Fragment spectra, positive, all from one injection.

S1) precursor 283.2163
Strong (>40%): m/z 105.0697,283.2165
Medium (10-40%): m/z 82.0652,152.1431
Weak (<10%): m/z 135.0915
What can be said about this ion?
Formula C19H26N2 ([M+H]+), rings plus double bonds: 8. No structure assigned. Eluted at 10.7 min.
Peaks: 283.2165 C19H27N2+ precursor; 152.1431 C10H18N+; 135.0915 C8H11N2+; 105.0697 C8H9+; 82.0652 C5H8N+

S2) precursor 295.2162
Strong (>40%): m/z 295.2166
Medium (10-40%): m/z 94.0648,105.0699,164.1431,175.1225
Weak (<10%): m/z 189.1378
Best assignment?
Ion formula C20H27N2+; adduct and structure open. (p = 0.96). Eluted at 10.7 min.
Peaks: 295.2166 C20H27N2+ precursor; 189.1378 C12H17N2+; 175.1225 C11H15N2+; 164.1431 C11H18N+; 105.0699 C8H9+; 94.0648 C6H8N+

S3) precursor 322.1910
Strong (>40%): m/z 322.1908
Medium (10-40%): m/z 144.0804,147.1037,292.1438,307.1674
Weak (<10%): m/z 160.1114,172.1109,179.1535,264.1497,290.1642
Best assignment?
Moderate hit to Cycloprodigiosin, COC1=CC(c2ccc[nH]2)=NC1=Cc1[nH]c(C)c2c1C(C)CCC2; C20H23N3O as [M+H]+. The formula is firmer than the structure. Compound class: Organoheterocyclic compounds > Pyrroles. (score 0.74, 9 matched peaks). Eluted at 10.8 min.
Peaks: 322.1908 C20H24N3O+ precursor; 307.1674 C19H21N3O+•; 292.1438 C18H18N3O+; 290.1642 C19H20N3+; 264.1497 C17H18N3+; 160.1114 C11H14N+; 147.1037 C10H13N+•; 144.0804 C10H10N+

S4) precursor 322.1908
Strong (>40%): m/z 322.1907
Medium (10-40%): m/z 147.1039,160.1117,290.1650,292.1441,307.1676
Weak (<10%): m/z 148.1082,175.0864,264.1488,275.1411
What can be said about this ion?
C20H23N3O, seen as [M+H]+. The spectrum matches Cycloprodigiosin, COC1=CC(c2ccc[nH]2)=NC1=Cc1[nH]c(C)c2c1C(C)CCC2 (MSI level 2). Eluted at 11.0 min.
Peaks: 322.1907 C20H24N3O+ precursor; 307.1676 C19H21N3O+•; 292.1441 C18H18N3O+; 290.1650 C19H20N3+; 275.1411 C18H17N3+•; 264.1488 C17H18N3+; 175.0864 C10H11N2O+; 160.1117 C11H14N+; 147.1039 C10H13N+•

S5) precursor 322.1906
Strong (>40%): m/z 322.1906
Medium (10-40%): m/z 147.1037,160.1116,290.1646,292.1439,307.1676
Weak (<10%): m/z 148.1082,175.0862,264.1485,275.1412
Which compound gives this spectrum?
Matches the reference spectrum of Cycloprodigiosin. Formula C20H23N3O, ion [M+H]+, structure COC1=CC(c2ccc[nH]2)=NC1=Cc1[nH]c(C)c2c1C(C)CCC2. Compound class: Pyrroles. Eluted at 11.0 min.
Peaks: 322.1906 C20H24N3O+ precursor; 307.1676 C19H21N3O+•; 292.1439 C18H18N3O+; 290.1646 C19H20N3+; 275.1412 C18H17N3+•; 264.1485 C17H18N3+; 175.0862 C10H11N2O+; 160.1116 C11H14N+; 147.1037 C10H13N+•

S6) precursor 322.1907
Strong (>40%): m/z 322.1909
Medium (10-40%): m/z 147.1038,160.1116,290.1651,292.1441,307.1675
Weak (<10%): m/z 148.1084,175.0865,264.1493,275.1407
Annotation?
Neutral formula C20H23N3O ([M+H]+); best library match Cycloprodigiosin, SMILES Cc1[nH]c(C=C2N=C(c3ccc[nH]3)C=C2OC)c2c1CCCC2C. Isomers are not excluded. Compound class: Pyrroles. Eluted at 11.2 min.
Peaks: 322.1909 C20H24N3O+ precursor; 307.1675 C19H21N3O+•; 292.1441 C18H18N3O+; 290.1651 C19H20N3+; 275.1407 C18H17N3+•; 264.1493 C17H18N3+; 175.0865 C10H11N2O+; 160.1116 C11H14N+; 147.1038 C10H13N+•

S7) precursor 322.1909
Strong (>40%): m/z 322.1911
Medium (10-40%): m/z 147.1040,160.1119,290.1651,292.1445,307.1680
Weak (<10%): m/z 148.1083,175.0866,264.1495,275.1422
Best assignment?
Level 2: Cycloprodigiosin | C20H23N3O | [M+H]+ | [nH]1c(C)c2c(c1C=C1N=C(c3ccc[nH]3)C=C1OC)C(C)CCC2 A positional isomer or stereoisomer could give the same spectrum. Eluted at 11.2 min.
Peaks: 322.1911 C20H24N3O+ precursor; 307.1680 C19H21N3O+•; 292.1445 C18H18N3O+; 290.1651 C19H20N3+; 264.1495 C17H18N3+; 175.0866 C10H11N2O+; 160.1119 C11H14N+; 147.1040 C10H13N+•

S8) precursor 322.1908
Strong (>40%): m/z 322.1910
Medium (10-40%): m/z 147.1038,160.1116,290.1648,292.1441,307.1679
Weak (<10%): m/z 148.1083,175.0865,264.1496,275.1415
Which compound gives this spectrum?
Putatively Cycloprodigiosin (C20H23N3O, [M+H]+): C1CCC(C)c2c(C=C3N=C(c4ccc[nH]4)C=C3OC)[nH]c(C)c21. Eluted at 11.3 min.
Peaks: 322.1910 C20H24N3O+ precursor; 307.1679 C19H21N3O+•; 292.1441 C18H18N3O+; 290.1648 C19H20N3+; 275.1415 C18H17N3+•; 264.1496 C17H18N3+; 175.0865 C10H11N2O+; 160.1116 C11H14N+; 147.1038 C10H13N+•

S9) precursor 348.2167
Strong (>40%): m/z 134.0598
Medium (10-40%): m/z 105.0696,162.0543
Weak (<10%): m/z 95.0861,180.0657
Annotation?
Ion formula C20H30NO4+; adduct and structure open. Likely class: Carboxylic acids and derivatives. (p = 1.00). Eluted at 11.3 min.
Peaks: 180.0657 C9H10NO3+; 162.0543 C9H8NO2+; 134.0598 C8H8NO+; 105.0696 C8H9+; 95.0861 C7H11+

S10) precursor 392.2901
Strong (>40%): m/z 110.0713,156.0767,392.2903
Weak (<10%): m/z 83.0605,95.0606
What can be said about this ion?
Likely formula C22H37N3O3 ([M+H]+, ion C22H38N3O3+). Likely class: Carboxylic acids and derivatives. (p = 1.00). Eluted at 11.5 min.
Peaks: 392.2903 C22H38N3O3+ precursor; 156.0767 C6H10N3O2+; 110.0713 C5H8N3+; 95.0606 C5H7N2+; 83.0605 C4H7N2+

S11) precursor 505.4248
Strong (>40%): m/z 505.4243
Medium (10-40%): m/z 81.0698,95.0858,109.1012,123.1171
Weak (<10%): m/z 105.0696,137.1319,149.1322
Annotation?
Ion formula C32H57O4+; adduct and structure open. (p = 0.95). Eluted at 11.6 min.
Peaks: 505.4243 C32H57O4+ precursor; 149.1322 C11H17+; 137.1319 C10H17+; 123.1171 C9H15+; 109.1012 C8H13+; 105.0696 C8H9+; 95.0858 C7H11+; 81.0698 C6H9+

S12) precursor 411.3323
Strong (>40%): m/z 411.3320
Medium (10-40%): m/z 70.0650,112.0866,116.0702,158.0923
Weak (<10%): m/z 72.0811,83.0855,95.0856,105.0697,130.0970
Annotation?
Likely formula C22H42N4O3 ([M+H]+, ion C22H43N4O3+). Likely class: Carboxylic acids and derivatives. (p = 0.96). Eluted at 11.7 min.
Peaks: 411.3320 C22H43N4O3+ precursor; 158.0923 C6H12N3O2+; 130.0970 C5H12N3O+; 116.0702 C5H10NO2+; 112.0866 C5H10N3+; 105.0697 C8H9+; 95.0856 C7H11+; 83.0855 C6H11+; 72.0811 C4H10N+; 70.0650 C4H8N+

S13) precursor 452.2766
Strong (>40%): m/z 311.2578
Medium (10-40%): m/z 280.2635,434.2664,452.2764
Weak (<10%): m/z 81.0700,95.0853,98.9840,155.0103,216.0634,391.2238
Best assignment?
lysophosphatidylethanolamine; LPE 16:1; C21H42NO7P; [M+H]+. Double-bond position and branching are not determined. Eluted at 11.8 min.
Peaks: 452.2764 C21H43NO7P+ precursor; 434.2664 C21H41NO6P+; 391.2238 C19H36O6P+; 311.2578 C19H35O3+; 280.2635 C18H34NO+; 216.0634 C5H15NO6P+; 155.0103 C3H8O5P+; 98.9840 H4O4P+; 95.0853 C7H11+; 81.0700 C6H9+

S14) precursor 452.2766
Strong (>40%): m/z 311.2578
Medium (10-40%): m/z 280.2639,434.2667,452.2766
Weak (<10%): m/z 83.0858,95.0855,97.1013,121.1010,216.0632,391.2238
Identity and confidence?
LPE 16:1, C21H42NO7P, [M+H]+; lysophosphatidylethanolamine by its class-specific fragments. The chain is known only by its carbons and double bonds. Eluted at 11.8 min.
Peaks: 452.2766 C21H43NO7P+ precursor; 434.2667 C21H41NO6P+; 391.2238 C19H36O6P+; 311.2578 C19H35O3+; 280.2639 C18H34NO+; 216.0632 C5H15NO6P+; 121.1010 C9H13+; 97.1013 C7H13+; 95.0855 C7H11+; 83.0858 C6H11+

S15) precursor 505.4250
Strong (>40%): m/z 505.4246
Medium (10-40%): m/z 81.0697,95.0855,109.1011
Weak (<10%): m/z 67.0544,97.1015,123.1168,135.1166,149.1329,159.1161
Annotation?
Ion formula C32H57O4+; adduct and structure open. (p = 0.95). Eluted at 11.8 min.
Peaks: 505.4246 C32H57O4+ precursor; 159.1161 C12H15+; 149.1329 C11H17+; 135.1166 C10H15+; 123.1168 C9H15+; 109.1011 C8H13+; 97.1015 C7H13+; 95.0855 C7H11+; 81.0697 C6H9+; 67.0544 C5H7+

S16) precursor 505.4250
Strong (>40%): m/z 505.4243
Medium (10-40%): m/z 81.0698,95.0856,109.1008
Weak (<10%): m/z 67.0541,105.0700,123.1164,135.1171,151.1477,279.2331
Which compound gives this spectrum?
Ion formula C32H57O4+; adduct and structure open. (p = 0.95). Eluted at 11.8 min.
Peaks: 505.4243 C32H57O4+ precursor; 151.1477 C11H19+; 135.1171 C10H15+; 123.1164 C9H15+; 109.1008 C8H13+; 105.0700 C8H9+; 95.0856 C7H11+; 81.0698 C6H9+; 67.0541 C5H7+

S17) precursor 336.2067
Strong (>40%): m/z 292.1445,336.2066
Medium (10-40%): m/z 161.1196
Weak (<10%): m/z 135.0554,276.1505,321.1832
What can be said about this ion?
Likely formula C21H25N3O ([M+H]+, ion C21H26N3O+). (p = 0.90). Eluted at 12.0 min.
Peaks: 336.2066 C21H26N3O+ precursor; 321.1832 C20H23N3O+•; 292.1445 C18H18N3O+; 161.1196 C11H15N+•; 135.0554 C7H7N2O+

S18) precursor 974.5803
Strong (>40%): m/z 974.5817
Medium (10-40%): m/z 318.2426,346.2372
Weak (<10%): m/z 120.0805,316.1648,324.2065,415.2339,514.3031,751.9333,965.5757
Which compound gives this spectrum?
Unassigned. Eluted at 12.2 min.

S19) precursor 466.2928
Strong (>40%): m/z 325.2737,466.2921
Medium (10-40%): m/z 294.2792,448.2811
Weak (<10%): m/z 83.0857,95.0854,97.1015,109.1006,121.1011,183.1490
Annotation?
[M+H]+ of LPE 17:1, C22H44NO7P (rule-based lipid annotation). Eluted at 12.4 min.
Peaks: 466.2921 C22H45NO7P+ precursor; 448.2811 C22H43NO6P+; 325.2737 C20H37O3+; 294.2792 C19H36NO+; 121.1011 C9H13+; 109.1006 C8H13+; 97.1015 C7H13+; 95.0854 C7H11+; 83.0857 C6H11+

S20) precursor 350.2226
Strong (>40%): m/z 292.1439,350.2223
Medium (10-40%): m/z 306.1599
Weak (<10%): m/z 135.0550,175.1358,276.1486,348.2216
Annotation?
Likely formula C22H27N3O ([M+H]+, ion C22H28N3O+). (p = 0.89). Eluted at 12.4 min.
Peaks: 350.2223 C22H28N3O+ precursor; 306.1599 C19H20N3O+; 292.1439 C18H18N3O+; 276.1486 C18H18N3+; 175.1358 C12H17N+•; 135.0550 C7H7N2O+

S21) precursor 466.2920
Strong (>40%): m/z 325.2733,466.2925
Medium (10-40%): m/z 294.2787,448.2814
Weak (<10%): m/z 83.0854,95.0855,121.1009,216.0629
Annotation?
Level 3: LPE 17:1 | C22H44NO7P | [M+H]+. The chain is known only by its carbons and double bonds. Eluted at 12.4 min.
Peaks: 466.2925 C22H45NO7P+ precursor; 448.2814 C22H43NO6P+; 325.2733 C20H37O3+; 294.2787 C19H36NO+; 216.0629 C5H15NO6P+; 121.1009 C9H13+; 95.0855 C7H11+; 83.0854 C6H11+

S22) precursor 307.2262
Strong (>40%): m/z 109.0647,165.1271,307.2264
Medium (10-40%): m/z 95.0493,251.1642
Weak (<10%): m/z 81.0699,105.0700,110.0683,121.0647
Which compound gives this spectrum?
Ion formula C19H31O3+; adduct and structure open. (p = 1.00). Eluted at 12.5 min.
Peaks: 307.2264 C19H31O3+ precursor; 251.1642 C15H23O3+; 165.1271 C11H17O+; 121.0647 C8H9O+; 109.0647 C7H9O+; 105.0700 C8H9+; 95.0493 C6H7O+; 81.0699 C6H9+

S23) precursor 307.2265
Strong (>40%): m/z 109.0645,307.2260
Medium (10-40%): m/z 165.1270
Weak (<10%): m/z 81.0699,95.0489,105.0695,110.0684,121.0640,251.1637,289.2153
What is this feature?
Ion formula C19H31O3+; adduct and structure open. (p = 1.00). Eluted at 12.6 min.
Peaks: 307.2260 C19H31O3+ precursor; 289.2153 C19H29O2+; 251.1637 C15H23O3+; 165.1270 C11H17O+; 121.0640 C8H9O+; 109.0645 C7H9O+; 105.0695 C8H9+; 95.0489 C6H7O+; 81.0699 C6H9+

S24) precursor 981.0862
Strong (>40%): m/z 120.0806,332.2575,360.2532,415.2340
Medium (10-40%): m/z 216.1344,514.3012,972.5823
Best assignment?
Unknown. Eluted at 12.6 min.

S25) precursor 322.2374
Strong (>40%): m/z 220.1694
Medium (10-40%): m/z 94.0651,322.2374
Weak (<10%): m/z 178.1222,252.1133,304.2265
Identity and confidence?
Ion formula C19H32NO3+; adduct and structure open. (p = 0.98). Eluted at 12.7 min.
Peaks: 322.2374 C19H32NO3+ precursor; 304.2265 C19H30NO2+; 220.1694 C14H22NO+; 178.1222 C11H16NO+; 94.0651 C6H8N+

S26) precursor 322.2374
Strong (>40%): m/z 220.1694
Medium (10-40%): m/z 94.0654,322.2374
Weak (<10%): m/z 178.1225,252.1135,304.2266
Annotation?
Ion formula C19H32NO3+; adduct and structure open. (p = 0.98). Eluted at 12.7 min.
Peaks: 322.2374 C19H32NO3+ precursor; 304.2266 C19H30NO2+; 220.1694 C14H22NO+; 178.1225 C11H16NO+; 94.0654 C6H8N+

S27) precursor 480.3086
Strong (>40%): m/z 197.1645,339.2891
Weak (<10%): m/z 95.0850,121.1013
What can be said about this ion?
Ion formula C23H47NO7P+; adduct and structure open. (p = 1.00). Eluted at 12.7 min.
Peaks: 339.2891 C21H39O3+; 121.1013 C9H13+; 95.0850 C7H11+

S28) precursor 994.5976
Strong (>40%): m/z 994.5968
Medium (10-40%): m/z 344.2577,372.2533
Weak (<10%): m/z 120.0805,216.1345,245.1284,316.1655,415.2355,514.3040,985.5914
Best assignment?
No confident match or formula. Eluted at 12.7 min.

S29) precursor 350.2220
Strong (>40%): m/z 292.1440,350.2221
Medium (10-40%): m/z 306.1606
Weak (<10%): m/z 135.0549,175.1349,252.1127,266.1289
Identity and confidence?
Likely formula C22H27N3O ([M+H]+, ion C22H28N3O+). (p = 0.90). Eluted at 12.9 min.
Peaks: 350.2221 C22H28N3O+ precursor; 306.1606 C19H20N3O+; 292.1440 C18H18N3O+; 266.1289 C16H16N3O+; 252.1127 C15H14N3O+; 175.1349 C12H17N+•; 135.0549 C7H7N2O+

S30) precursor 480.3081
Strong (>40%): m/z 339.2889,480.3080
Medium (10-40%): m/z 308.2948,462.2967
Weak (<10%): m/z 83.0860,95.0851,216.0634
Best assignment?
Fragments are those of a lysophosphatidylethanolamine. Mass fits LPE 18:1, C23H46NO7P, as [M+H]+. Eluted at 12.9 min.
Peaks: 480.3080 C23H47NO7P+ precursor; 462.2967 C23H45NO6P+; 339.2889 C21H39O3+; 308.2948 C20H38NO+; 216.0634 C5H15NO6P+; 95.0851 C7H11+; 83.0860 C6H11+

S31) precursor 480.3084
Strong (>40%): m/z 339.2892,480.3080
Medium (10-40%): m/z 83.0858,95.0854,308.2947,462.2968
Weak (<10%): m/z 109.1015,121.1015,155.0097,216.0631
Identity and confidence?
LPE 18:1, C23H46NO7P, [M+H]+; lysophosphatidylethanolamine by its class-specific fragments. Eluted at 13.0 min.
Peaks: 480.3080 C23H47NO7P+ precursor; 462.2968 C23H45NO6P+; 339.2892 C21H39O3+; 308.2947 C20H38NO+; 216.0631 C5H15NO6P+; 155.0097 C3H8O5P+; 121.1015 C9H13+; 109.1015 C8H13+; 95.0854 C7H11+; 83.0858 C6H11+

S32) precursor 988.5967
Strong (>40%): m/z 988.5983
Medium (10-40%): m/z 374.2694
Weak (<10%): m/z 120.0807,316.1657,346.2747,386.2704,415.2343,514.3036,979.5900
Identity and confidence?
Unknown. Eluted at 13.0 min.

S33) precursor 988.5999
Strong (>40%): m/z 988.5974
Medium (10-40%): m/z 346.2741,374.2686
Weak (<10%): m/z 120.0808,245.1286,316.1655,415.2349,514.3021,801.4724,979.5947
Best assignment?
No annotation. Eluted at 13.0 min.

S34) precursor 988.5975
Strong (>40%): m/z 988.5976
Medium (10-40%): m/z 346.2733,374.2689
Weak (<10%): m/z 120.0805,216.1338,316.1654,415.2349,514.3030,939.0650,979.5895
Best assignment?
Unknown. Eluted at 13.0 min.

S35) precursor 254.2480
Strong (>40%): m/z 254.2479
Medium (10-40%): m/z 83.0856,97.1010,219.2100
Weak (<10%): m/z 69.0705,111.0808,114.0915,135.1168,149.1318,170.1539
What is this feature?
Ion formula C16H32NO+; adduct and structure open. (p = 0.93). Eluted at 14.1 min.
Peaks: 254.2479 C16H32NO+ precursor; 219.2100 C16H27+; 170.1539 C10H20NO+; 135.1168 C10H15+; 114.0915 C6H12NO+; 111.0808 C7H11O+; 97.1010 C7H13+; 83.0856 C6H11+; 69.0705 C5H9+

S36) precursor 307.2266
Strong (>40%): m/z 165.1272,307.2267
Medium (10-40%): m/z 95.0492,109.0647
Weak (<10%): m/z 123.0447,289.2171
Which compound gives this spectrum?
Ion formula C19H31O3+; adduct and structure open. (p = 0.99). Eluted at 14.4 min.
Peaks: 307.2267 C19H31O3+ precursor; 289.2171 C19H29O2+; 165.1272 C11H17O+; 123.0447 C7H7O2+; 109.0647 C7H9O+; 95.0492 C6H7O+
Candidates for C19H30O3 [M+H]+, with the chance of each: 9-(3-methyl-5-pentylfuran-2-yl)non-8-enoic acid, CCCCCc1cc(C)c(C=CCCCCCCC(=O)O)o1 (0.34); other (0.66)

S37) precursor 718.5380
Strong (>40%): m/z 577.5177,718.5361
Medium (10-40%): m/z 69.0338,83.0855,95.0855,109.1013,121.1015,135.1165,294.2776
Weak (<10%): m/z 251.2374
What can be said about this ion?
PE 34:1, C39H76NO8P, [M+H]+; phosphatidylethanolamine by its class-specific fragments. Eluted at 14.4 min.
Peaks: 718.5361 C39H77NO8P+ precursor; 577.5177 C37H69O4+; 251.2374 C17H31O+; 135.1165 C10H15+; 121.1015 C9H13+; 109.1013 C8H13+; 95.0855 C7H11+; 83.0855 C6H11+; 69.0338 C4H5O+

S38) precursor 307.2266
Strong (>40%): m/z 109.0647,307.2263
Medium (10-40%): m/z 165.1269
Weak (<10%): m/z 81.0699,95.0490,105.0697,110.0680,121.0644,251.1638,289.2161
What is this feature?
Ion formula C19H31O3+; adduct and structure open. (p = 1.00). Eluted at 14.4 min.
Peaks: 307.2263 C19H31O3+ precursor; 289.2161 C19H29O2+; 251.1638 C15H23O3+; 165.1269 C11H17O+; 121.0644 C8H9O+; 109.0647 C7H9O+; 105.0697 C8H9+; 95.0490 C6H7O+; 81.0699 C6H9+

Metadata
Organism or sample type: Pseudoalteromonas
Acquired on: impact II
Strain: DL2-H3
Medium: agar
Extract: Lyophilized
Title: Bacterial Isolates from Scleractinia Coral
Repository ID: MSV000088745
